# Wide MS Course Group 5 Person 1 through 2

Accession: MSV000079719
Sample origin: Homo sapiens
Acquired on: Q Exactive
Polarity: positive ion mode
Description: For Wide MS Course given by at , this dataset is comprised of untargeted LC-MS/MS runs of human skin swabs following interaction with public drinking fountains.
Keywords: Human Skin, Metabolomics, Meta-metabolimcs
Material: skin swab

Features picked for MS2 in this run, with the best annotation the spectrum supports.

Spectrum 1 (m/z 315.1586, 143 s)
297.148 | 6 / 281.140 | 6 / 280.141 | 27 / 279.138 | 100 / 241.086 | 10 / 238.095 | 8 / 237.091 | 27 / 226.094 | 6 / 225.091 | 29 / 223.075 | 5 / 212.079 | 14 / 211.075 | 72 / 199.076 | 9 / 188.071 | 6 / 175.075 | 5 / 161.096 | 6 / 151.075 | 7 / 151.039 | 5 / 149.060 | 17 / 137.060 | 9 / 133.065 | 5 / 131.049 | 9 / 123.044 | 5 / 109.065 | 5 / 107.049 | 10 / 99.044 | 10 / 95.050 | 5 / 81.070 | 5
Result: Composition C19H23O4+; not identified further.
Assigned peaks: m/z 297.148 C19H21O3+ (H2O lost); m/z 279.138 C19H19O2+ (2 H2O lost); m/z 241.086 C15H13O3+ (C4H10O lost); m/z 237.091 C16H13O2+ (C3H10O2 lost); m/z 225.091 C15H13O2+ (C4H10O2 lost); m/z 211.075 C14H11O2+ (C5H12O2 lost); m/z 199.076 C13H11O2+ (C6H12O2 lost); m/z 175.075 C11H11O2+ (C8H12O2 lost); m/z 161.096 C11H13O+ (C8H10O3 lost); m/z 151.075 C9H11O2+ (C10H12O2 lost); m/z 151.039 C8H7O3+ (C11H16O lost); m/z 149.060 C9H9O2+ (C10H14O2 lost); m/z 137.060 C8H9O2+ (C11H14O2 lost); m/z 133.065 C9H9O+ (C10H14O3 lost); m/z 131.049 C9H7O+ (C10H16O3 lost); m/z 123.044 C7H7O2+ (C12H16O2 lost); m/z 109.065 C7H9O+; m/z 107.049 C7H7O+; m/z 99.044 C5H7O2+; m/z 95.050 C6H7O+; m/z 81.070 C6H9+

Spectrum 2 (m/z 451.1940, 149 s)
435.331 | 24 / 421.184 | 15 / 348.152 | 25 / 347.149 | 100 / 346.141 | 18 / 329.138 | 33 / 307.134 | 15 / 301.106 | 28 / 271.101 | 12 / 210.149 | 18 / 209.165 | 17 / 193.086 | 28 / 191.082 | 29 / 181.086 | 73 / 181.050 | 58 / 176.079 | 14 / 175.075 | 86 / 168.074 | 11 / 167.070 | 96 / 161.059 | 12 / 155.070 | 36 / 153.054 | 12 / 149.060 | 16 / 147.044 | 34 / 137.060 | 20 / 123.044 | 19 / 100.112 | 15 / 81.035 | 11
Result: Ion C23H31O9+, likely [M+H]+ of C23H30O9; structure open.
Assigned peaks: m/z 347.149 C19H23O6+ (C4H8O3 lost); m/z 346.141 C19H22O6+•; m/z 329.138 C19H21O5+ (C4H10O4 lost); m/z 307.134 C20H19O3+ (C3H12O6 lost); m/z 301.106 C17H17O5+ (C6H14O4 lost); m/z 193.086 C11H13O3+; m/z 181.086 C10H13O3+; m/z 181.050 C9H9O4+; m/z 175.075 C11H11O2+; m/z 167.070 C9H11O3+; m/z 161.059 C10H9O2+; m/z 155.070 C8H11O3+; m/z 153.054 C8H9O3+; m/z 149.060 C9H9O2+; m/z 147.044 C9H7O2+; m/z 137.060 C8H9O2+; m/z 123.044 C7H7O2+

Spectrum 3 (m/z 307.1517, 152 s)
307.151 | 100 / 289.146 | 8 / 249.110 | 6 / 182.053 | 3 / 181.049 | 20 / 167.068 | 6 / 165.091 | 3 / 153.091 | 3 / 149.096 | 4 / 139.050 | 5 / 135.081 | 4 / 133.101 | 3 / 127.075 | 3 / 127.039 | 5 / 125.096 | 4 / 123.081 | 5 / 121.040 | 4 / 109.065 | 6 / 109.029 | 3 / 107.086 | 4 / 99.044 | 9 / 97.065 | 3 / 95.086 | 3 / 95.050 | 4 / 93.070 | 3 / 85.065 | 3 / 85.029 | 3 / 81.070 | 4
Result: Ion C15H24NaO5+, likely [M+Na]+ of C15H24O5; structure open.
Assigned peaks: m/z 307.151 precursor; m/z 249.110 C12H18NaO4+ (C3H6O lost); m/z 181.049 C9H9O4+ (C6H15NaO lost); m/z 167.068 C7H12NaO3+ (C8H12O2 lost); m/z 165.091 C10H13O2+ (C5H11NaO3 lost); m/z 153.091 C9H13O2+ (C6H11NaO3 lost); m/z 149.096 C10H13O+ (C5H11NaO4 lost); m/z 135.081 C9H11O+ (C6H13NaO4 lost); m/z 133.101 C10H13+ (C5H11NaO5 lost); m/z 127.075 C7H11O2+ (C8H13NaO3 lost); m/z 127.039 C6H7O3+ (C9H17NaO2 lost); m/z 109.065 C7H9O+ (C8H15NaO4 lost); m/z 109.029 C6H5O2+ (C9H19NaO3 lost); m/z 107.086 C8H11+; m/z 99.044 C5H7O2+; m/z 97.065 C6H9O+; m/z 95.086 C7H11+; m/z 95.050 C6H7O+; m/z 93.070 C7H9+; m/z 85.065 C5H9O+; m/z 85.029 C4H5O2+; m/z 81.070 C6H9+

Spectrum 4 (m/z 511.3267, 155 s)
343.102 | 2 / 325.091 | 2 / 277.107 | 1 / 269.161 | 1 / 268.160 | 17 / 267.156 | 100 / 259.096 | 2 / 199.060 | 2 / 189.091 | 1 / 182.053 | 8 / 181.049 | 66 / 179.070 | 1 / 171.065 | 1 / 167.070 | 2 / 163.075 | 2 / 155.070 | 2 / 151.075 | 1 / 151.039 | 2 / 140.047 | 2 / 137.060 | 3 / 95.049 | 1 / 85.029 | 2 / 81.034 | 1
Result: Composition C26H48NaO8+; not identified further.
Assigned peaks: m/z 267.156 C13H24NaO4+; m/z 181.049 C9H9O4+

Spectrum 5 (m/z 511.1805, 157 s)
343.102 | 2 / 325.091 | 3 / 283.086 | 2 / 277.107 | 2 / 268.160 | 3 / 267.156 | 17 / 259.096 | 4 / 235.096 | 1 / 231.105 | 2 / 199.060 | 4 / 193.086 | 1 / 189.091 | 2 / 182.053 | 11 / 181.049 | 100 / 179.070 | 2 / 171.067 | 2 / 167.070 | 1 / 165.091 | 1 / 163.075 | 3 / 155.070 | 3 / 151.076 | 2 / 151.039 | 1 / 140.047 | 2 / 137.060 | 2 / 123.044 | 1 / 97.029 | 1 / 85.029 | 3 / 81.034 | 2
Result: Composition C24H31O12+; not identified further. Likely class: Tannins.
Assigned peaks: m/z 259.096 C15H15O4+; m/z 199.060 C9H11O5+; m/z 181.049 C9H9O4+

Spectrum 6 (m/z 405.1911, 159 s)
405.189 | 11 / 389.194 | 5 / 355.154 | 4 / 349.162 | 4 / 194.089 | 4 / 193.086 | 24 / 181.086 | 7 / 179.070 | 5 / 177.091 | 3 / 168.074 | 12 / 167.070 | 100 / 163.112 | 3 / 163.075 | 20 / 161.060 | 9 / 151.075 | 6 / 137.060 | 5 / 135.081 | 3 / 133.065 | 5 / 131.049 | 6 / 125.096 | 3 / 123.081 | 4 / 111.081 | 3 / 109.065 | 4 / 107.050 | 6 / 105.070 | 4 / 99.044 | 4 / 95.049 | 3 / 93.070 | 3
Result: Composition C22H29O7+; not identified further.
Assigned peaks: m/z 405.189 precursor; m/z 355.154 C21H23O5+ (CH6O2 lost); m/z 193.086 C11H13O3+; m/z 181.086 C10H13O3+; m/z 179.070 C10H11O3+; m/z 167.070 C9H11O3+; m/z 163.075 C10H11O2+; m/z 161.060 C10H9O2+; m/z 151.075 C9H11O2+; m/z 137.060 C8H9O2+; m/z 133.065 C9H9O+; m/z 131.049 C9H7O+; m/z 107.050 C7H7O+; m/z 99.044 C5H7O2+

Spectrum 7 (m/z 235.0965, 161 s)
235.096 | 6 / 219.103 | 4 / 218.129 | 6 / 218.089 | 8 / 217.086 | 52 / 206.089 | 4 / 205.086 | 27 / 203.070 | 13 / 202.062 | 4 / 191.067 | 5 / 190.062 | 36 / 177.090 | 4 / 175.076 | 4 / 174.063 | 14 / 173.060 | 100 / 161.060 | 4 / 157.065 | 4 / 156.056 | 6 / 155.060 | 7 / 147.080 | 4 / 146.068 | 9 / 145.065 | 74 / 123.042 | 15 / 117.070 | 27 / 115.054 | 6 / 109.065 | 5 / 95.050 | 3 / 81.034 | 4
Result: Composition C13H15O4+; not identified further.
Assigned peaks: m/z 235.096 precursor; m/z 217.086 C13H13O3+ (H2O lost); m/z 205.086 C12H13O3+ (CH2O lost); m/z 203.070 C12H11O3+ (CH4O lost); m/z 190.062 C11H10O3+•; m/z 175.076 C11H11O2+ (C2H4O2 lost); m/z 173.060 C11H9O2+ (C2H6O2 lost); m/z 161.060 C10H9O2+ (C3H6O2 lost); m/z 147.080 C10H11O+ (C3H4O3 lost); m/z 145.065 C10H9O+ (C3H6O3 lost); m/z 117.070 C9H9+ (C4H6O4 lost); m/z 115.054 C9H7+ (C4H8O4 lost); m/z 109.065 C7H9O+ (C6H6O3 lost)

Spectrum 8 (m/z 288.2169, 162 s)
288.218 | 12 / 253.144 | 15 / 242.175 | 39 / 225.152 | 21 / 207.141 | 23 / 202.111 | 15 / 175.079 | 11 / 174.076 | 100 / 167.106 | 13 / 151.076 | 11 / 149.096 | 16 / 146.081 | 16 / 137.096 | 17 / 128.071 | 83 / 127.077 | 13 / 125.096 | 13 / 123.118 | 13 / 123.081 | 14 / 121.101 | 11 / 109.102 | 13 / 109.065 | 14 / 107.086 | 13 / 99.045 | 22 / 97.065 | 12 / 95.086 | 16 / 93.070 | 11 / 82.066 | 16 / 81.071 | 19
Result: Composition C15H30NO4+; not identified further.
Assigned peaks: m/z 288.218 precursor; m/z 242.175 C13H24NO3+ (C2H6O lost); m/z 174.076 C7H12NO4+ (C8H18 lost); m/z 151.076 C9H11O2+ (C6H19NO2 lost); m/z 149.096 C10H13O+ (C5H17NO3 lost); m/z 137.096 C9H13O+ (C6H17NO3 lost); m/z 121.101 C9H13+ (C6H17NO4 lost); m/z 109.102 C8H13+ (C7H17NO4 lost); m/z 109.065 C7H9O+ (C8H21NO3 lost); m/z 107.086 C8H11+ (C7H19NO4 lost); m/z 99.045 C5H7O2+ (C10H23NO2 lost); m/z 97.065 C6H9O+ (C9H21NO3 lost); m/z 95.086 C7H11+ (C8H19NO4 lost); m/z 93.070 C7H9+ (C8H21NO4 lost); m/z 81.071 C6H9+

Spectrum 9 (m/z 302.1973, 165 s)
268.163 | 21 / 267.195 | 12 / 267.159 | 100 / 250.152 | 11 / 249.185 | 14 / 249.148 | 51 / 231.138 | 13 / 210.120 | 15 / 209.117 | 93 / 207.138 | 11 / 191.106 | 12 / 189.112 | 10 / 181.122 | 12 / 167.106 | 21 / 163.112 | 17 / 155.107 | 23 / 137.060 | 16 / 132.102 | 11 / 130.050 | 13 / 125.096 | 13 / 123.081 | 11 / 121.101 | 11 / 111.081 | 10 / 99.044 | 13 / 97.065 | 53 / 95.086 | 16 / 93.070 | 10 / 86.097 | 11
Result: Ion C15H28NO5+, likely [M+NH4]+ of C15H24O5; structure open.
Assigned peaks: m/z 267.159 C15H23O4+ (H2O + NH3 lost); m/z 249.148 C15H21O3+ (2 H2O + NH3 lost); m/z 231.138 C15H19O2+ (H9NO3 lost); m/z 209.117 C12H17O3+ (C3H11NO2 lost); m/z 207.138 C13H19O2+ (C2H9NO3 lost); m/z 191.106 C12H15O2+ (C3H13NO3 lost); m/z 189.112 C9H17O4+ (C6H11NO lost); m/z 181.122 C11H17O2+ (C4H11NO3 lost); m/z 167.106 C10H15O2+ (C5H13NO3 lost); m/z 163.112 C11H15O+ (C4H13NO4 lost); m/z 155.107 C9H15O2+ (C6H13NO3 lost); m/z 137.060 C8H9O2+ (C7H19NO3 lost); m/z 121.101 C9H13+ (C6H15NO5 lost); m/z 111.081 C7H11O+ (C8H17NO4 lost); m/z 99.044 C5H7O2+; m/z 97.065 C6H9O+; m/z 95.086 C7H11+; m/z 93.070 C7H9+

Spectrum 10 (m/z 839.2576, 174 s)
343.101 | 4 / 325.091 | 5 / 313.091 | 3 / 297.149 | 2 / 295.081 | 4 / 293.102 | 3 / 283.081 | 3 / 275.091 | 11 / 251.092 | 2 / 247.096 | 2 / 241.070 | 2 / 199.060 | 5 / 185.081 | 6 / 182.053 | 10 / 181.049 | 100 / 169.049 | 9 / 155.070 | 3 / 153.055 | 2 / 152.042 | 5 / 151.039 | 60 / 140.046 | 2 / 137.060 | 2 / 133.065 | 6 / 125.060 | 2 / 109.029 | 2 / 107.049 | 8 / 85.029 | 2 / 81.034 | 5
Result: Composition C38H47O21+; not identified further. Likely class: Tannins.
Assigned peaks: m/z 325.091 C15H17O8+; m/z 295.081 C14H15O7+; m/z 275.091 C15H15O5+; m/z 199.060 C9H11O5+; m/z 185.081 C9H13O4+; m/z 181.049 C9H9O4+; m/z 169.049 C8H9O4+; m/z 151.039 C8H7O3+; m/z 133.065 C9H9O+; m/z 107.049 C7H7O+; m/z 81.034 C5H5O+

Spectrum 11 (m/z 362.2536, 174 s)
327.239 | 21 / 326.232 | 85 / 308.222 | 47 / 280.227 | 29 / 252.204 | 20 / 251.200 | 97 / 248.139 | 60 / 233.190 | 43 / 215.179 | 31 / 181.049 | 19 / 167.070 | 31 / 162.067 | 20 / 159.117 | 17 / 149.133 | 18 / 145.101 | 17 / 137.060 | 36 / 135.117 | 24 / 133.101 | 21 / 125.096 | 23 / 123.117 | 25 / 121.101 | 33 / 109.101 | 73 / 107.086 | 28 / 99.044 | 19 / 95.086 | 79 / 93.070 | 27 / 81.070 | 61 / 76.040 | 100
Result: Ion C18H36NO6+, likely [M+H]+ of C18H35NO6; structure open. Likely class: Carboxylic acids and derivatives.
Assigned peaks: m/z 326.232 C18H32NO4+ (2 H2O lost); m/z 308.222 C18H30NO3+ (3 H2O lost); m/z 280.227 C17H30NO2+ (CH6O4 lost); m/z 251.200 C16H27O2+ (C2H9NO4 lost); m/z 233.190 C16H25O+ (C2H11NO5 lost); m/z 215.179 C16H23+ (C2H13NO6 lost); m/z 181.049 C9H9O4+ (C9H27NO2 lost); m/z 167.070 C9H11O3+ (C9H25NO3 lost); m/z 162.067 C10H10O2+•; m/z 159.117 C12H15+; m/z 149.133 C11H17+; m/z 145.101 C11H13+; m/z 137.060 C8H9O2+; m/z 135.117 C10H15+; m/z 133.101 C10H13+; m/z 123.117 C9H15+; m/z 121.101 C9H13+; m/z 109.101 C8H13+; m/z 107.086 C8H11+; m/z 99.044 C5H7O2+; m/z 95.086 C7H11+; m/z 93.070 C7H9+; m/z 81.070 C6H9+; m/z 76.040 C2H6NO2+
Chance of each structure for C18H35NO6 [M+H]+: O=C(O)CNC(=O)CCCCCCCC(O)C(O)CCCCCCO (in silico): 0.16; none of these: 0.84

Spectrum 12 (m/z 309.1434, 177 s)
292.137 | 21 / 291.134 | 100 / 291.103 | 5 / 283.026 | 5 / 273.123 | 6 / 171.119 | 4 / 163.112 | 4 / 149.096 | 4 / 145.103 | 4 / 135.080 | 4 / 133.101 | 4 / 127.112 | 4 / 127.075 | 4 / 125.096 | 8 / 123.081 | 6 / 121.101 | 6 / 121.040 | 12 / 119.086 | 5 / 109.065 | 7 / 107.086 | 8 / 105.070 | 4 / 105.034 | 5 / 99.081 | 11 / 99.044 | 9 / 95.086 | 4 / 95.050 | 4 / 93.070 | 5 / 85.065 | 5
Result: Ion C15H21N2O5+, likely [M+H]+ of C15H20N2O5; structure open.
Assigned peaks: m/z 291.134 C15H19N2O4+ (H2O lost); m/z 273.123 C15H17N2O3+ (2 H2O lost); m/z 163.112 C11H15O+ (C4H6N2O4 lost); m/z 133.101 C10H13+ (C5H8N2O5 lost); m/z 127.075 C7H11O2+ (C8H10N2O3 lost); m/z 121.101 C9H13+ (C6H8N2O5 lost); m/z 121.040 C6H5N2O+ (C9H16O4 lost); m/z 119.086 C9H11+ (C6H10N2O5 lost); m/z 109.065 C7H9O+; m/z 107.086 C8H11+; m/z 105.034 C7H5O+; m/z 99.081 C6H11O+; m/z 99.044 C5H7O2+; m/z 95.086 C7H11+; m/z 93.070 C7H9+; m/z 85.065 C5H9O+

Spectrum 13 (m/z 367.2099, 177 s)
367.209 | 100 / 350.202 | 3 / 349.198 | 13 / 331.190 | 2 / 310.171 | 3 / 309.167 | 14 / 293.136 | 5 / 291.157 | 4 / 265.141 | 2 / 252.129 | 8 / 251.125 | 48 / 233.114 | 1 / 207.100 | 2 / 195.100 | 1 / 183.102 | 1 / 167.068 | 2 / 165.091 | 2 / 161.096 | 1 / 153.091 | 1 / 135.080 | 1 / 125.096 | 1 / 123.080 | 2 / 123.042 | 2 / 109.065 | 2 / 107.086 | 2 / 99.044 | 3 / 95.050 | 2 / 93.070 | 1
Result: Composition C18H32NaO6+; not identified further. Another ion of the same compound would help confirm this.
Assigned peaks: m/z 367.209 precursor; m/z 349.198 C18H30NaO5+ (H2O lost); m/z 309.167 C15H26NaO5+ (C3H6O lost); m/z 293.136 C14H22NaO5+ (C4H10O lost); m/z 291.157 C15H24NaO4+ (C3H8O2 lost); m/z 265.141 C13H22NaO4+ (C5H10O2 lost); m/z 251.125 C12H20NaO4+ (C6H12O2 lost); m/z 207.100 C10H16NaO3+ (C8H16O3 lost); m/z 167.068 C7H12NaO3+; m/z 165.091 C10H13O2+; m/z 123.042 C5H8NaO2+; m/z 109.065 C7H9O+; m/z 99.044 C5H7O2+

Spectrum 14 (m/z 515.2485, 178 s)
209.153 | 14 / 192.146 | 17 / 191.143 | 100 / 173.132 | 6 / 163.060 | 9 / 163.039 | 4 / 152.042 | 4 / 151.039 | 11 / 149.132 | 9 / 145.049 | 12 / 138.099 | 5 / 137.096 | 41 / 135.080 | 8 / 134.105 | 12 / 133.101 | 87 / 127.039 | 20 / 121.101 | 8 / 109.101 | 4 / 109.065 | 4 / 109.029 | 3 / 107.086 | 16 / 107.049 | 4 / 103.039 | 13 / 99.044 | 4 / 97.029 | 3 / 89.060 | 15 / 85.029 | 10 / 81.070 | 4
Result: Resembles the [M+H]+ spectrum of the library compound (CC1=C(C=CC(C)OC2OC(CO)C(O)C(O)C2OC2OCC(O)(CO)C2O)C(C)(C)CC(=O)C1, m/z 503.2487); the precursor differs by +C. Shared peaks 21, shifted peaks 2. Formula C25H38O11, [M+H]+. Treat the relationship as a lead only.
Assigned peaks: m/z 209.153 C13H21O2+; m/z 191.143 C13H19O+; m/z 173.132 C13H17+; m/z 149.132 C11H17+; m/z 145.049 C6H9O4+; m/z 137.096 C9H13O+; m/z 135.080 C9H11O+; m/z 133.101 C10H13+; m/z 121.101 C9H13+; m/z 109.101 C8H13+; m/z 109.065 C7H9O+; m/z 109.029 C6H5O2+; m/z 107.086 C8H11+; m/z 107.049 C7H7O+; m/z 97.029 C5H5O2+; m/z 85.029 C4H5O2+; m/z 81.070 C6H9+

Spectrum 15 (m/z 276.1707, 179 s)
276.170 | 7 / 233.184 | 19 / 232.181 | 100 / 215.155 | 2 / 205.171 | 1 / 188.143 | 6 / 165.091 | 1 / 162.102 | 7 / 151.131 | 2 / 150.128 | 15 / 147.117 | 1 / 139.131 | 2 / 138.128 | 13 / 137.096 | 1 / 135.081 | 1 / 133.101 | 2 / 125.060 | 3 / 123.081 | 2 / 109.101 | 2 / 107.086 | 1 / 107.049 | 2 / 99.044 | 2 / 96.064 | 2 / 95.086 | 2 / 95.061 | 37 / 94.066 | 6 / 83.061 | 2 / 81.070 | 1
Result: Composition C15H22N3O2+; not identified further.
Assigned peaks: m/z 276.170 precursor; m/z 232.181 C14H22N3+ (CO2 lost); m/z 188.143 C13H18N+ (C2H4N2O2 lost); m/z 162.102 C9H12N3+ (C6H10O2 lost); m/z 150.128 C10H16N+ (C5H6N2O2 lost); m/z 138.128 C9H16N+ (C6H6N2O2 lost); m/z 95.061 C5H7N2+ (C10H15NO2 lost); m/z 94.066 C6H8N+ (C9H14N2O2 lost)
Chance of each structure for C15H21N3O2 [M+H]+: CCCCCc1cccn1C(Cc1cnc[nH]1)C(=O)O (in silico): 0.12; none of these: 0.88

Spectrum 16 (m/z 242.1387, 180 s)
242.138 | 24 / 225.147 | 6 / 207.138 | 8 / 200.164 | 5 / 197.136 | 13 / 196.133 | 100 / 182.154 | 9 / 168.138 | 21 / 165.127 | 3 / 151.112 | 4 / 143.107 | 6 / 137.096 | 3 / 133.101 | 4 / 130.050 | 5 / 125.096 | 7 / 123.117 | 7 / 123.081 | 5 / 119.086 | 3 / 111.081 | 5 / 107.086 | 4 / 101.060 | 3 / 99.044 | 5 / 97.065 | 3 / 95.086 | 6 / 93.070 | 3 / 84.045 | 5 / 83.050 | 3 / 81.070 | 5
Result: Ion C12H20NO4+, likely [M+H]+ of C12H19NO4; structure open.
Assigned peaks: m/z 242.138 precursor; m/z 196.133 C11H18NO2+ (CH2O2 lost); m/z 168.138 C10H18NO+ (C2H2O3 lost); m/z 143.107 C8H15O2+ (C4H5NO2 lost); m/z 133.101 C10H13+ (C2H7NO4 lost); m/z 130.050 C5H8NO3+ (C7H12O lost); m/z 123.117 C9H15+ (C3H5NO4 lost); m/z 111.081 C7H11O+ (C5H9NO3 lost); m/z 99.044 C5H7O2+ (C7H13NO2 lost); m/z 95.086 C7H11+ (C5H9NO4 lost); m/z 84.045 C4H6NO+ (C8H14O3 lost); m/z 81.070 C6H9+ (C6H11NO4 lost)
Chance of each structure for C12H19NO4 [M+H]+: CCC(C)(C)C(=O)C(=O)N1CCCC1C(=O)O: 0.07; CCCCCCC(=O)N1C(=O)CCC1C(=O)O (in silico): 0.04; none of these: 0.89

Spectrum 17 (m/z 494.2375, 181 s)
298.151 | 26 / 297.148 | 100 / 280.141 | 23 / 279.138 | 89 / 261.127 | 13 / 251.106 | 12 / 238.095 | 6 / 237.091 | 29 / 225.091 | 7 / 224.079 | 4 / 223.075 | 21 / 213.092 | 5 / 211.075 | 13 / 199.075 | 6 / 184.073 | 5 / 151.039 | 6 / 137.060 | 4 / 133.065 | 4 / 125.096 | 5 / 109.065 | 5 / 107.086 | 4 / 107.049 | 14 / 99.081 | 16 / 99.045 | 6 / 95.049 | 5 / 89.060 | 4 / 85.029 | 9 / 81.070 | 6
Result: Ion C25H36NO9+, likely [M+NH4]+ of C25H32O9; structure open.
Assigned peaks: m/z 297.148 C19H21O3+ (C6H15NO6 lost); m/z 261.127 C19H17O+; m/z 251.106 C17H15O2+; m/z 237.091 C16H13O2+; m/z 225.091 C15H13O2+; m/z 223.075 C15H11O2+; m/z 213.092 C14H13O2+; m/z 211.075 C14H11O2+; m/z 199.075 C13H11O2+; m/z 151.039 C8H7O3+; m/z 137.060 C8H9O2+; m/z 133.065 C9H9O+; m/z 109.065 C7H9O+; m/z 107.049 C7H7O+; m/z 99.081 C6H11O+; m/z 99.045 C5H7O2+; m/z 95.049 C6H7O+; m/z 89.060 C4H9O2+; m/z 85.029 C4H5O2+; m/z 81.070 C6H9+

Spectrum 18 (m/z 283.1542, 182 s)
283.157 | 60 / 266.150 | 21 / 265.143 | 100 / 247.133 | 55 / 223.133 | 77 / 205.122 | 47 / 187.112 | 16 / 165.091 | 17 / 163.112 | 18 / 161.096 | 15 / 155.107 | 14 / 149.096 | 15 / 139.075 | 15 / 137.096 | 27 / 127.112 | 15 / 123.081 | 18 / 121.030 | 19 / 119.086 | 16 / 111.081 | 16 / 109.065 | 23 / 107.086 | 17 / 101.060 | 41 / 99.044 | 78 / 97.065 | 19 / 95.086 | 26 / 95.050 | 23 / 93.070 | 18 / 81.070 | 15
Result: No annotation.

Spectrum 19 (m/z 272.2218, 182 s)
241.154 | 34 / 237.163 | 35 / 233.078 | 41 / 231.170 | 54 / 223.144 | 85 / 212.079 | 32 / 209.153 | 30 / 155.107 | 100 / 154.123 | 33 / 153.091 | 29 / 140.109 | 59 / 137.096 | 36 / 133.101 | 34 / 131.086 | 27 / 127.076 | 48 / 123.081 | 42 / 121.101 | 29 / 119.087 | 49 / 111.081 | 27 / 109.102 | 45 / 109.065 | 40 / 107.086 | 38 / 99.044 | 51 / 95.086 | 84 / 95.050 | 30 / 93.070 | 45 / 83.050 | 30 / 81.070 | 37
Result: Composition C15H30NO3+; not identified further.
Assigned peaks: m/z 209.153 C13H21O2+ (C2H9NO lost); m/z 155.107 C9H15O2+ (C6H15NO lost); m/z 154.123 C9H16NO+ (C6H14O2 lost); m/z 137.096 C9H13O+ (C6H17NO2 lost); m/z 133.101 C10H13+ (C5H17NO3 lost); m/z 131.086 C10H11+ (C5H19NO3 lost); m/z 127.076 C7H11O2+ (C8H19NO lost); m/z 121.101 C9H13+ (C6H17NO3 lost); m/z 111.081 C7H11O+ (C8H19NO2 lost); m/z 109.102 C8H13+ (C7H17NO3 lost); m/z 109.065 C7H9O+ (C8H21NO2 lost); m/z 107.086 C8H11+ (C7H19NO3 lost); m/z 99.044 C5H7O2+ (C10H23NO lost); m/z 95.086 C7H11+ (C8H19NO3 lost); m/z 95.050 C6H7O+ (C9H23NO2 lost); m/z 93.070 C7H9+ (C8H21NO3 lost); m/z 83.050 C5H7O+ (C10H23NO2 lost); m/z 81.070 C6H9+ (C9H21NO3 lost)

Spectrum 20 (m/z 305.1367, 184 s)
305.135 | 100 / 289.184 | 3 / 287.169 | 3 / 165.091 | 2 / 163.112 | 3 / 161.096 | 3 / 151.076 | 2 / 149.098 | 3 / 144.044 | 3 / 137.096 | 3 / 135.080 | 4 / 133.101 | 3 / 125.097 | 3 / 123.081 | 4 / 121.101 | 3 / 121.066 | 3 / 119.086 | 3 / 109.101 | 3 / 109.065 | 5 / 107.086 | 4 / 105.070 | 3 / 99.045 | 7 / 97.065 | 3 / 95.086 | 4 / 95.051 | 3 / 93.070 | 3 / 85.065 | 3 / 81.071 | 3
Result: Composition C15H22NaO5+; not identified further. Another ion of the same compound would help confirm this.
Assigned peaks: m/z 305.135 precursor; m/z 165.091 C10H13O2+ (C5H9NaO3 lost); m/z 163.112 C11H15O+ (C4H7NaO4 lost); m/z 161.096 C11H13O+ (C4H9NaO4 lost); m/z 151.076 C9H11O2+ (C6H11NaO3 lost); m/z 137.096 C9H13O+ (C6H9NaO4 lost); m/z 135.080 C9H11O+ (C6H11NaO4 lost); m/z 133.101 C10H13+ (C5H9NaO5 lost); m/z 121.101 C9H13+ (C6H9NaO5 lost); m/z 119.086 C9H11+ (C6H11NaO5 lost); m/z 109.101 C8H13+ (C7H9NaO5 lost); m/z 109.065 C7H9O+ (C8H13NaO4 lost); m/z 107.086 C8H11+ (C7H11NaO5 lost); m/z 105.070 C8H9+; m/z 99.045 C5H7O2+; m/z 97.065 C6H9O+; m/z 95.086 C7H11+; m/z 93.070 C7H9+; m/z 85.065 C5H9O+

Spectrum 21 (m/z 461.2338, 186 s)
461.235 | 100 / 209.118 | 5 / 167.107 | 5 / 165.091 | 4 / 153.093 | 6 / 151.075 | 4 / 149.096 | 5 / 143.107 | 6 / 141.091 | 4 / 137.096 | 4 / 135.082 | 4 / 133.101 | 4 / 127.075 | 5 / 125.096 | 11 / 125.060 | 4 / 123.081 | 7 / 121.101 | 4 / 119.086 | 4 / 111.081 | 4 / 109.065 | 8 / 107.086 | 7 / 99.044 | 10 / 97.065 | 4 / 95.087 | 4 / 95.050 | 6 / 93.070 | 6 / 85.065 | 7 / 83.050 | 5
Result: Formula only (level 4): ion C26H34FO6+; adduct uncertain.
Assigned peaks: m/z 461.235 precursor; m/z 167.107 C10H15O2+; m/z 165.091 C10H13O2+; m/z 153.093 C6H14FO3+; m/z 151.075 C9H11O2+; m/z 143.107 C8H15O2+; m/z 141.091 C8H13O2+; m/z 137.096 C9H13O+; m/z 135.082 C6H12FO2+; m/z 133.101 C10H13+; m/z 127.075 C7H11O2+; m/z 125.060 C7H9O2+; m/z 121.101 C9H13+; m/z 119.086 C9H11+; m/z 111.081 C7H11O+; m/z 99.044 C5H7O2+; m/z 97.065 C6H9O+; m/z 85.065 C5H9O+; m/z 83.050 C5H7O+

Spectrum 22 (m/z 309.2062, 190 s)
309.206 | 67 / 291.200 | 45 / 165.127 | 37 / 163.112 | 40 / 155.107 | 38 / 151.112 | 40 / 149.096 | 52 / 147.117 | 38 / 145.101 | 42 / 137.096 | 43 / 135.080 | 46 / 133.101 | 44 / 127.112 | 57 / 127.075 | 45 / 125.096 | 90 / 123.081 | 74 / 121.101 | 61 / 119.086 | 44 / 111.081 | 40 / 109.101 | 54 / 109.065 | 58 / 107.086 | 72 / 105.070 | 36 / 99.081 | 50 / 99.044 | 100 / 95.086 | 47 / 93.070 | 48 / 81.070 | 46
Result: Composition C18H29O4+; not identified further.
Assigned peaks: m/z 309.206 precursor; m/z 165.127 C11H17O+ (C7H12O3 lost); m/z 163.112 C11H15O+ (C7H14O3 lost); m/z 155.107 C9H15O2+ (C9H14O2 lost); m/z 151.112 C10H15O+ (C8H14O3 lost); m/z 149.096 C10H13O+ (C8H16O3 lost); m/z 147.117 C11H15+ (C7H14O4 lost); m/z 145.101 C11H13+ (C7H16O4 lost); m/z 137.096 C9H13O+ (C9H16O3 lost); m/z 135.080 C9H11O+ (C9H18O3 lost); m/z 133.101 C10H13+ (C8H16O4 lost); m/z 127.112 C8H15O+ (C10H14O3 lost); m/z 127.075 C7H11O2+ (C11H18O2 lost); m/z 121.101 C9H13+ (C9H16O4 lost); m/z 119.086 C9H11+ (C9H18O4 lost); m/z 111.081 C7H11O+ (C11H18O3 lost); m/z 109.101 C8H13+; m/z 109.065 C7H9O+; m/z 107.086 C8H11+; m/z 105.070 C8H9+; m/z 99.081 C6H11O+; m/z 99.044 C5H7O2+; m/z 95.086 C7H11+; m/z 93.070 C7H9+; m/z 81.070 C6H9+
